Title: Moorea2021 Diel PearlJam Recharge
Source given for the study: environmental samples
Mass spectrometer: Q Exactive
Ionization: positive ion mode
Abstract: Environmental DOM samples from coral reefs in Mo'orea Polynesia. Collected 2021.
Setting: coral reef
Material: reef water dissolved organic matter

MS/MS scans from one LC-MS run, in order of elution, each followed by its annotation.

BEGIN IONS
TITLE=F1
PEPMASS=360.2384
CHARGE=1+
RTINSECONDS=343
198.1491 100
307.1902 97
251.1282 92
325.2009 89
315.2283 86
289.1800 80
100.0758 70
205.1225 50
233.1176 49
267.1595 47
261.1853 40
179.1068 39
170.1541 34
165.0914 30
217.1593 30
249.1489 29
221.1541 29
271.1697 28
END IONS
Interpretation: Composition C18H34NO6+; not identified further. (p = 0.97).
Assigned peaks: 165.0914 = C10H13O2+ (C8H21NO4 lost); 170.1541 = C10H20NO+ (C8H14O5 lost); 179.1068 = C11H15O2+ (C7H19NO4 lost); 198.1491 = C11H20NO2+ (C7H14O4 lost); 217.1593 = C15H21O+ (C3H13NO5 lost); 249.1489 = C15H21O3+ (C3H13NO3 lost); 261.1853 = C17H25O2+ (CH9NO4 lost); 267.1595 = C15H23O4+ (C3H11NO2 lost); 271.1697 = C18H23O2+ (H11NO4 lost); 289.1800 = C18H25O3+ (H9NO3 lost); 307.1902 = C18H27O4+ (2 H2O + NH3 lost); 325.2009 = C18H29O5+ (H2O + NH3 lost)

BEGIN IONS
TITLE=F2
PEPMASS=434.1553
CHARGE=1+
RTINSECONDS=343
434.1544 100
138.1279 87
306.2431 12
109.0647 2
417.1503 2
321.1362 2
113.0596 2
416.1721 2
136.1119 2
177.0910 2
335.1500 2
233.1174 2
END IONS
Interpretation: No confident match or formula.

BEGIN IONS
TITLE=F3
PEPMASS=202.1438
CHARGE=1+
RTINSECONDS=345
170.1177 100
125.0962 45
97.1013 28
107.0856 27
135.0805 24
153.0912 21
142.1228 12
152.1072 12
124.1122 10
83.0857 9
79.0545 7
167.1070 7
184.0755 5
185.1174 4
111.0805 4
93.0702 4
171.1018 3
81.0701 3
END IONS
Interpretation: Composition C10H20NO3+; not identified further. Class: Fatty Acyls. (p = 1.00).
Assigned peaks: 79.0545 = C6H7+ (C4H13NO3 lost); 83.0857 = C6H11+ (C4H9NO3 lost); 93.0702 = C7H9+ (C3H11NO3 lost); 97.1013 = C7H13+ (C3H7NO3 lost); 107.0856 = C8H11+ (C2H9NO3 lost); 111.0805 = C7H11O+ (C3H9NO2 lost); 124.1122 = C8H14N+ (C2H6O3 lost); 125.0962 = C8H13O+ (C2H7NO2 lost); 135.0805 = C9H11O+ (CH9NO2 lost); 142.1228 = C8H16NO+ (C2H4O2 lost); 152.1072 = C9H14NO+ (CH6O2 lost); 153.0912 = C9H13O2+ (CH7NO lost); 167.1070 = C10H15O2+ (H2O + NH3 lost); 170.1177 = C9H16NO2+ (CH4O lost); 185.1174 = C10H17O3+ (NH3 lost)

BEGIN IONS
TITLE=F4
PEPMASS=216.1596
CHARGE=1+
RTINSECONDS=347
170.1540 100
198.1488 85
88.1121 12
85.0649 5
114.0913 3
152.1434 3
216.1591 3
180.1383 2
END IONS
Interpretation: C11H22NO3+; most likely C11H21NO3 as [M+H]+. No structure assigned. Class: Fatty Acyls. (p = 1.00).
Assigned peaks: 85.0649 = C5H9O+ (C6H13NO2 lost); 88.1121 = C5H14N+ (C6H8O3 lost); 170.1540 = C10H20NO+ (CH2O2 lost); 198.1488 = C11H20NO2+ (H2O lost); 216.1591 = C11H22NO3+ (precursor)
Ranked candidates for C11H21NO3 [M+H]+: 0.39 6-oxo-6-(pentylamino)hexanoic acid, CCCCCNC(=O)CCCCC(=O)O; 0.19 6-(3-methylbutylamino)-6-oxohexanoic acid, CC(C)CCNC(=O)CCCCC(=O)O; 0.09 6-(2-methylbutylamino)-6-oxohexanoic acid, CCC(C)CNC(=O)CCCCC(=O)O; 0.33 none of these

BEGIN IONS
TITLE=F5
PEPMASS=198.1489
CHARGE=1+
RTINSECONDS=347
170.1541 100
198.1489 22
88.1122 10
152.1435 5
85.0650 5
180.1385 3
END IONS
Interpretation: Composition C11H20NO2+; not identified further. (p = 1.00).
Assigned peaks: 85.0650 = C5H9O+ (C6H11NO lost); 88.1122 = C5H14N+ (C6H6O2 lost); 152.1435 = C10H18N+ (CH2O2 lost); 170.1541 = C10H20NO+ (CO lost); 198.1489 = C11H20NO2+ (precursor)

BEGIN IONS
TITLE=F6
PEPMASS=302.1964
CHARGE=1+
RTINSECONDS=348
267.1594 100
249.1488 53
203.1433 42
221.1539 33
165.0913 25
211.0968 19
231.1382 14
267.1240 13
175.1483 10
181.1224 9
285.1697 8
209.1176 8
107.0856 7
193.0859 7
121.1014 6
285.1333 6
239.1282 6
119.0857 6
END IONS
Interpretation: C15H28NO5+; most likely C15H24O5 as [M+NH4]+. No structure assigned. (p = 0.98).
Assigned peaks: 107.0856 = C8H11+ (C7H17NO5 lost); 119.0857 = C9H11+ (C6H17NO5 lost); 121.1014 = C9H13+ (C6H15NO5 lost); 165.0913 = C10H13O2+ (C5H15NO3 lost); 175.1483 = C13H19+ (C2H9NO5 lost); 181.1224 = C11H17O2+ (C4H11NO3 lost); 203.1433 = C14H19O+ (CH9NO4 lost); 209.1176 = C12H17O3+ (C3H11NO2 lost); 221.1539 = C14H21O2+ (CH7NO3 lost); 231.1382 = C15H19O2+ (H9NO3 lost); 239.1282 = C13H19O4+ (C2H9NO lost); 249.1488 = C15H21O3+ (2 H2O + NH3 lost); 267.1594 = C15H23O4+ (H2O + NH3 lost); 285.1697 = C15H25O5+ (NH3 lost)

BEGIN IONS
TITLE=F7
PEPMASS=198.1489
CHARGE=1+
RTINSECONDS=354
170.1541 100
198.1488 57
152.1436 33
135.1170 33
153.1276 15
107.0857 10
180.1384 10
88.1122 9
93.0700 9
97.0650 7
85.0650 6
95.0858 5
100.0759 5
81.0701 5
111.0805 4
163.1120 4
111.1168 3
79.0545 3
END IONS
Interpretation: Composition C11H20NO2+; not identified further. (p = 1.00).
Assigned peaks: 81.0701 = C6H9+ (C5H11NO2 lost); 85.0650 = C5H9O+ (C6H11NO lost); 88.1122 = C5H14N+ (C6H6O2 lost); 93.0700 = C7H9+ (C4H11NO2 lost); 95.0858 = C7H11+ (C4H9NO2 lost); 97.0650 = C6H9O+ (C5H11NO lost); 100.0759 = C5H10NO+ (C6H10O lost); 107.0857 = C8H11+ (C3H9NO2 lost); 111.0805 = C7H11O+ (C4H9NO lost); 135.1170 = C10H15+ (CH5NO2 lost); 152.1436 = C10H18N+ (CH2O2 lost); 153.1276 = C10H17O+ (CH3NO lost); 163.1120 = C11H15O+ (H2O + NH3 lost); 170.1541 = C10H20NO+ (CO lost); 180.1384 = C11H18NO+ (H2O lost); 198.1488 = C11H20NO2+ (precursor)

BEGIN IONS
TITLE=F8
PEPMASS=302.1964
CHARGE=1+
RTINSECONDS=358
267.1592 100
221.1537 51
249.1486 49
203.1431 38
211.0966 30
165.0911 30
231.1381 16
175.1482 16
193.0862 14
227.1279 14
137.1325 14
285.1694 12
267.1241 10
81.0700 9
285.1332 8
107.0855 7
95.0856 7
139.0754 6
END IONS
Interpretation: Composition C15H28NO5+; not identified further. (p = 1.00).
Assigned peaks: 81.0700 = C6H9+; 95.0856 = C7H11+; 107.0855 = C8H11+ (C7H17NO5 lost); 137.1325 = C10H17+ (C5H11NO5 lost); 139.0754 = C8H11O2+ (C7H17NO3 lost); 165.0911 = C10H13O2+ (C5H15NO3 lost); 175.1482 = C13H19+ (C2H9NO5 lost); 203.1431 = C14H19O+ (CH9NO4 lost); 221.1537 = C14H21O2+ (CH7NO3 lost); 227.1279 = C12H19O4+ (C3H9NO lost); 231.1381 = C15H19O2+ (H9NO3 lost); 249.1486 = C15H21O3+ (2 H2O + NH3 lost); 267.1592 = C15H23O4+ (H2O + NH3 lost); 285.1694 = C15H25O5+ (NH3 lost)
